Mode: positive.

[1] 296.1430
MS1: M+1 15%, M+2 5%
strong (>30%): 58.0657 [C3H8N+ dimethyliminium] 296.1425 [C14H22N3O2S+ (precursor)]
medium (5-30%): 156.0808 [C11H10N+] 157.0888 [C11H11N+•] 201.1381 [C13H17N2+ from *Cc1ccc2[nH]cc(CCN(C)C)c2c1] 202.1057 251.0848 [C12H15N2O2S+ (C2H7N lost)]
weak (<5%): 95.0607 158.0967 [C11H12N+] 201.1027
Assignment: Level 2: sumatriptan | C14H21N3O2S | [M+H]+ | CNS(=O)(=O)Cc1ccc2[nH]cc(CCN(C)C)c2c1. It comes off at 1.6 min. Energy setting: 57.

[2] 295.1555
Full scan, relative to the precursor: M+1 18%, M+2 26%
strong (>30%): 95.0608 [C5H7N2+ from *Cc1nc[nH]c1C] 201.1023 [C12H13N2O+ from *N1CCc2c(c3ccccc3n2C)C1=O]
medium (5-30%): 143.0730 158.0966 [C11H12N+] 295.1555 [C17H19N4O+ (precursor)]
weak (<5%): 146.0966 [C10H12N+] 173.1074 [C11H13N2+] 213.1019 [C13H13N2O+ from *CN1CCc2c(c3ccccc3n2C)C1=O]
Assignment: alosetron, C17H18N4O, [M+H]+, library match (level 2). SMILES c1ccc2c3c(n(C)c2c1)CCN(Cc1nc[nH]c1C)C3=O. It comes off at 1.6 min. Energy setting: 57.

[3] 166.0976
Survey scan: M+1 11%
strong (>30%): 120.0810 124.0871 [C6H10N3+ (C2H2O lost)] 166.0979 [C8H12N3O+ (precursor)]
medium (5-30%): 83.0608 [C4H7N2+ (C4H5NO lost)] 103.0546 125.0711 [C6H9N2O+ (C2H3N lost)]
weak (<5%): 95.0495
Assignment: Likely formula C8H11N3O ([M+H]+, ion C8H12N3O+). Confidence 0.81. It comes off at 1.6 min. Energy setting: 57.
Chance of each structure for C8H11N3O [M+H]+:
  N-(4,6-dimethylpyrimidin-2-yl)acetamide, CC(=O)Nc1nc(C)cc(C)n1, p=10%
  other, p=90%

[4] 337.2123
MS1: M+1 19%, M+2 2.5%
strong (>30%): 337.2125 [C18H29N2O4+ (precursor)]
medium (5-30%): 56.0501 [C3H6N+] 72.0813 [C4H10N+ from *CNC(C)C] 74.0606 [C3H8NO+] 98.0968 [C6H12N+] 116.1073 [C6H14NO+ from *CC(O)CNC(C)C] 319.2019 [C18H27N2O3+ (H2O lost)]
weak (<5%): 58.0656 [C3H8N+] 110.0601 [C6H8NO+] 148.0759 [C9H10NO+] 160.0757 180.1016 [C10H14NO2+] 218.1173 [C13H16NO2+] 222.1127 [C12H16NO3+ from *Oc1ccc(NC(=O)CCC)cc1C(C)=O] 260.1282 [C15H18NO3+ (C3H11NO lost)]
Assignment: Acebutolol, C18H28N2O4, [M+H]+, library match (level 2). SMILES CCCC(=O)Nc1ccc(OCC(O)CNC(C)C)c(C(C)=O)c1. (Organooxygen compounds). It comes off at 1.6 min. Energy setting: 57.

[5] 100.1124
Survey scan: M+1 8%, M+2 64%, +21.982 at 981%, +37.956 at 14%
strong (>30%): 100.1124 [C6H14N+ (precursor)]
medium (5-30%): 55.0548 [C4H7+ (C2H7N lost)] 58.0294 83.0860 [C6H11+ (NH3 lost)]
weak (<5%): 56.0500 58.0658 69.0340 82.0655
Assignment: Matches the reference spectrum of Cyclohexylamine. Formula C6H13N, ion [M+H]+, structure C1CCCC(N)C1. It comes off at 1.7 min. Energy setting: 57.

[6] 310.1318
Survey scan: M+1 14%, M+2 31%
strong (>30%): 184.0161 [C8H7ClNO2+ from *C(=O)c1cc(Cl)c(N)cc1OC] 310.1317 [C15H21ClN3O2+ (precursor)]
medium (5-30%): 82.0656 [C5H8N+] 110.0968 [C7H12N+ from *C1CN2CCC1CC2] 140.9976 [C6H4ClNO+•]
weak (<5%): 54.0345 [C3H4N+] 55.0548 [C4H7+] 56.0501 [C3H6N+] 68.0500 [C4H6N+] 78.0343 79.0547 [C6H7+] 81.0703 [C6H9+] 90.0343 [C6H4N+] 93.0577 128.1069 [C7H14NO+] 144.0209 187.0031
Assignment: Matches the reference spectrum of Zacopride. Formula C15H20ClN3O2, ion [M+H]+, structure COc1cc(N)c(Cl)cc1C(=O)NC1CN2CCC1CC2. It comes off at 1.7 min. Energy setting: 57.

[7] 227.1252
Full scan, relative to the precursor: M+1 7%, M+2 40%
strong (>30%): 114.0664 [C4H8N3O+]
Assignment: Composition C8H15N6O2+; not identified further. Confidence 0.99. It comes off at 1.7 min. Energy setting: 57.

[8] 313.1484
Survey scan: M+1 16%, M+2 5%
strong (>30%): 256.0905 [C14H14N3S+ (C3H7N lost)] 313.1483 [C17H21N4S+ (precursor)]
medium (5-30%): 84.0812 [C5H10N+] 169.0762 [C11H9N2+] 179.0606 [C12H7N2+] 198.0247 [C11H6N2S+•] 213.0480 [C12H9N2S+] 282.1057 [C16H16N3S+ (CH5N lost)]
weak (<5%): 58.0656 [C3H8N+] 91.0545 115.0545 142.0648 168.0682 180.0690 186.0372 [C11H8NS+] 211.0322 212.0402 222.1031 [C14H12N3+ (C3H9NS lost)]
Assignment: Level 2: olanzapine | C17H20N4S | [M+H]+ | CN1CCN(C2=Nc3ccccc3Nc3sc(C)cc32)CC1 Alternative with the same formula: Cc1cc2c(s1)=Nc1ccccc1NC=2N1CCN(C)CC1. Class: Organoheterocyclic compounds > Benzodiazepines. It comes off at 1.7 min. Energy setting: 57.

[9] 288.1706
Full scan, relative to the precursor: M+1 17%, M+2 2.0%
strong (>30%): 58.0657 [C3H8N+ dimethyliminium] 288.1705 [C16H22N3O2+ (precursor)]
medium (5-30%): 156.0807 [C11H10N+] 167.0730 [C12H9N+•] 182.0965 [C13H12N+] 243.1129 [C14H15N2O2+ (C2H7N lost)]
weak (<5%): 154.0652 [C11H8N+] 165.0700 [C13H9+] 180.0809 [C13H10N+]
Assignment: [M+H]+, C16H21N3O2, CN(C)CCc1c[nH]c2ccc(CC3COC(=O)N3)cc12, Zolmitriptan [level 2]. (Organoheterocyclic compounds / Indoles and derivatives). It comes off at 1.7 min. Energy setting: 57.

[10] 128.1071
strong (>30%): 82.0655 [C5H8N+ (C2H6O lost)] 110.0967 [C7H12N+ (H2O lost)] 128.1071 [C7H14NO+ (precursor)]
medium (5-30%): 55.0550 [C4H7+ (C3H7NO lost)] 84.0809 [C5H10N+ (C2H4O lost)]
weak (<5%): 56.0500 [C3H6N+ (C4H8O lost)] 68.0499 80.0498 81.0579 83.0860 93.0701 95.0729
Assignment: Likely formula C7H13NO ([M+H]+, ion C7H14NO+). Confidence 0.81. It comes off at 1.8 min. Energy setting: 57.

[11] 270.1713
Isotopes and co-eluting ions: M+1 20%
strong (>30%): 58.0657 [C3H8N+ dimethyliminium] 136.0619 158.0965 [C11H12N+] 201.1387 [C13H17N2+ from *Cc1ccc2[nH]cc(CCN(C)C)c2c1]
medium (5-30%): 137.0664 143.0731 [C10H9N+•] 156.0809 [C11H10N+] 270.1690 [C15H20N5+ (precursor)]
weak (<5%): 98.0841 104.1071 125.0057 138.0686
Assignment: Neutral formula C15H19N5 ([M+H]+); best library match rizatriptan, SMILES CN(C)CCc1c[nH]c2ccc(Cn3cncn3)cc12. Class: Organoheterocyclic compounds / Indoles and derivatives. It comes off at 1.8 min. Energy setting: 57.

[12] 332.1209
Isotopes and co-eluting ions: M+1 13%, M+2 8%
strong (>30%): 58.0657 [C3H8N+] 332.1212 [C12H22N5O2S2+ (precursor)]
medium (5-30%): 56.0501 [C3H6N+] 100.1001 111.0139 131.0639 [C5H11N2S+] 154.0561 155.0639 [C7H11N2S+] 215.0671 [C9H15N2S2+] 232.0937 [C9H18N3S2+] 243.0863 258.0733 [C10H16N3OS2+ (C2H6N2O lost)] 286.1279
weak (<5%): 70.9952 99.0919 [C5H11N2+] 110.0062 113.0294 139.0325 [C6H7N2S+] 271.1040
Assignment: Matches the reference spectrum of nizatidine. Formula C12H21N5O2S2, ion [M+H]+, structure CNC(=C[N+](=O)[O-])NCCSCc1csc(CN(C)C)n1. Ambiguous: CN=C(C[N+](=O)[O-])NCCSCc1csc(CN(C)C)n1 fits too. Belongs to Azoles. It comes off at 1.8 min. Energy setting: 57.

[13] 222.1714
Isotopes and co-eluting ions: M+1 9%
strong (>30%): 163.1230 [C10H15N2+ (CH5N3 lost)] 222.1714 [C11H20N5+ (precursor)]
medium (5-30%): 53.0392 [C4H5+] 80.0499 [C5H6N+] 121.0761 [C7H9N2+] 122.0841 [C7H10N2+•] 139.0866 205.1455 [C11H17N4+ (NH3 lost)]
weak (<5%): 133.0763 [C8H9N2+ (C3H11N3 lost)]
Assignment: Likely formula C11H19N5 ([M+H]+, ion C11H20N5+). Likely class: Diazines. Confidence 0.98. It comes off at 1.9 min. Energy setting: 57.

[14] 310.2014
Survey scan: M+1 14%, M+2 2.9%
strong (>30%): 254.1388 [C13H20NO4+ from *NCC(O)COc1cccc2c1CC(O)C(O)C2] 310.2013 [C17H28NO4+ (precursor)]
medium (5-30%): 56.0501 [C3H6N+] 57.0705 [C4H9+ from *C(C)(C)C] 74.0606 [C3H8NO+] 91.0547 [C7H7+ benzyl/tropylium] 115.0545 [C9H7+] 128.0622 [C10H8+•] 145.0649 [C10H9O+] 171.0804 183.0804 201.0912 236.1283 [C13H18NO3+ (C4H10O lost)]
weak (<5%): 117.0700 [C9H9+] 123.0919 129.0696 [C10H9+] 131.0492 [C9H7O+] 132.0569 133.0651 [C9H9O+] 143.0854 [C11H11+] 147.0804 [C10H11O+] 153.0701 [C12H9+] 155.0602 155.0854 [C12H11+] 157.0649 [C11H9O+] 159.0806 [C11H11O+] 173.0960 175.0754
Assignment: C17H27NO4, seen as [M+H]+. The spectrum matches nadolol, C(C)(C)(C)NCC(O)COc1cccc2c1CC(O)C(O)C2 (MSI level 2). It comes off at 2.0 min. Energy setting: 57.

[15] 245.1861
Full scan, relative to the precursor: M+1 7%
strong (>30%): 86.0969 [C5H12N+]
medium (5-30%): 69.0705 [C5H9+] 245.1861 [C12H25N2O3+ (precursor)]
weak (<5%): 132.1021
Assignment: Composition C12H25N2O3+; not identified further. Likely class: Carboxylic acids and derivatives. Confidence 1.00. It comes off at 2.0 min. Energy setting: 57.

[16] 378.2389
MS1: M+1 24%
strong (>30%): 72.0813 [C4H10N+] 86.0969 [C5H12N+] 185.1649 [C10H21N2O+] 213.1598 [C11H21N2O2+]
medium (5-30%): 55.0548 [C4H7+] 69.0704 [C5H9+] 70.0657 [C4H8N+] 120.0811 [C8H10N+] 265.1541
weak (<5%): 166.0868
Assignment: Likely formula C20H31N3O4 ([M+H]+, ion C20H32N3O4+). Likely class: Polypeptides. Confidence 1.00. It comes off at 2.1 min. Energy setting: 57.
Chance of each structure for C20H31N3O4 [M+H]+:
  Ile-Val-Phe, CCC(C)C(N)C(=O)NC(C(=O)NC(Cc1ccccc1)C(=O)O)C(C)C, p=44%
  Leu-Val-Phe, CC(C)CC(N)C(=O)NC(C(=O)NC(Cc1ccccc1)C(=O)O)C(C)C, p=4%
  Val-Ile-Phe, CCC(C)C(NC(=O)C(N)C(C)C)C(=O)NC(Cc1ccccc1)C(=O)O, p=3%
  other, p=49%

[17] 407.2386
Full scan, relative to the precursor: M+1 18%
strong (>30%): 86.0969 [C5H12N+] 128.1072 [C7H14NO+] 287.1967 [C14H27N2O4+] 323.1968 [C17H27N2O4+ (CH8O4 lost)]
medium (5-30%): 69.0342 [C4H5O+] 69.0703 [C5H9+] 70.0294 [C3H4NO+] 70.0658 [C4H8N+] 72.0449 [C3H6NO+] 85.0289 [C4H5O2+] 96.0449 [C5H6NO+] 97.0289 [C5H5O2+] 100.1127 [C6H14N+] 164.1073 [C10H14NO+] 210.1131 [C11H16NO3+] 212.1288 [C11H18NO3+] 230.1384 [C11H20NO4+] 245.1860 [C12H25N2O3+] 353.2086 [C18H29N2O5+ (3 H2O lost)] 371.2173 389.2279 407.2381 [C18H35N2O8+ (precursor)]
weak (<5%): 58.0293 60.0452 [C2H6NO+] 81.0342 [C5H5O+] 98.0968
Assignment: Likely formula C18H34N2O8 ([M+H]+, ion C18H35N2O8+). Confidence 0.97. It comes off at 2.1 min. Energy setting: 57.

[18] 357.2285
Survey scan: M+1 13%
strong (>30%): 130.0653 [C9H8N+] 357.2287 [C20H29N4O2+ (precursor)]
medium (5-30%): 103.0546 [C8H7+] 169.0971 [C8H13N2O2+] 298.1554 [C17H20N3O2+ (C3H9N lost)]
weak (<5%): 170.0602
Assignment: Best ion formula, uncertain: C20H29N4O2+. Confidence 0.69. It comes off at 2.1 min. Energy setting: 57.

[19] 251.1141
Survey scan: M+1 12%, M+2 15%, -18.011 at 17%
strong (>30%): 205.1087 [C10H13N4O+ (CH2O2 lost)] 233.1037 [C11H13N4O2+ (H2O lost)] 251.1143 [C11H15N4O3+ (precursor)]
medium (5-30%): 59.0497 [C3H7O+] 68.0501 [C4H6N+] 70.0657 [C4H8N+] 81.0452 [C4H5N2+] 82.0531 93.0451 [C5H5N2+] 95.0497 [C6H7O+] 98.9846 108.0561 [C5H6N3+] 110.0718 [C5H8N3+] 125.0715 [C6H9N2O+] 136.0507 [C6H6N3O+] 160.0876 [C9H10N3+ (C2H5NO3 lost)] 177.1133
weak (<5%): 56.0499 [C3H6N+] 83.0607 [C4H7N2+] 95.0609 [C5H7N2+] 105.0448 109.0401 114.0551 [C5H8NO2+] 121.0763 [C7H9N2+] 122.0800 133.0762 [C8H9N2+] 137.0712 [C7H9N2O+] 153.0681
Assignment: Likely formula C11H14N4O3 ([M+H]+, ion C11H15N4O3+). Likely class: Carboxylic acids and derivatives. Confidence 0.96. It comes off at 2.2 min. Energy setting: 57.

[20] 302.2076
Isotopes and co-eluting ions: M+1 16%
strong (>30%): 86.0969 [C5H12N+] 110.0717 [C5H8N3+] 143.1181 [C7H15N2O+] 171.1129 [C8H15N2O2+]
medium (5-30%): 56.0500 [C3H6N+] 69.0705 [C5H9+] 75.0558 [C2H7N2O+] 81.0450 [C4H5N2+] 82.0530 83.0607 [C4H7N2+] 84.0446 [C4H6NO+] 84.0639 91.0545 [C7H7+] 93.0450 [C5H5N2+] 111.0749 132.1023 [C6H14NO2+] 136.0758 [C8H10NO+] 137.0787 147.0765 [C5H11N2O3+] 229.1154
weak (<5%): 70.0656 83.0561 92.0577 107.0488 [C7H7O+] 111.0685 128.1073 [C7H14NO+] 142.1222 274.1361
Assignment: Likely formula C14H27N3O4 ([M+H]+, ion C14H28N3O4+). Confidence 0.99. It comes off at 2.2 min. Energy setting: 57.

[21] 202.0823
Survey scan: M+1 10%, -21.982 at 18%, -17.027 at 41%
strong (>30%): 85.0401 [C3H5N2O+] 115.0504 [C4H7N2O2+ (C3H5NO2 lost)] 143.0452 [C5H7N2O3+ (C2H5NO lost)] 185.0558 [C7H9N2O4+ (NH3 lost)]
medium (5-30%): 70.0293 [C3H4NO+] 174.0915
weak (<5%): 87.0555 98.0241 145.0889 202.0829 [C7H12N3O4+ (precursor)]
Assignment: Composition C7H12N3O4+; not identified further. Confidence 0.99. It comes off at 2.3 min. Energy setting: 57.

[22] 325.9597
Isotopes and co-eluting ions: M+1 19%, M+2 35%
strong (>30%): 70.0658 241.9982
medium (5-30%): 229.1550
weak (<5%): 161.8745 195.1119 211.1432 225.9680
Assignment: No annotation. It comes off at 2.3 min. Energy setting: 57.

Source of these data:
Acquired on: Thermo Q Exactive HF hybrid Orbitrap
Run type: pooled QC
Sample: material: Media; sample source: bacterial growth media; factor: Pool; chromatography: HILIC; ACQUITY UPLC BEH Amide (150 x 2.1mm,1.7um)
Dataset: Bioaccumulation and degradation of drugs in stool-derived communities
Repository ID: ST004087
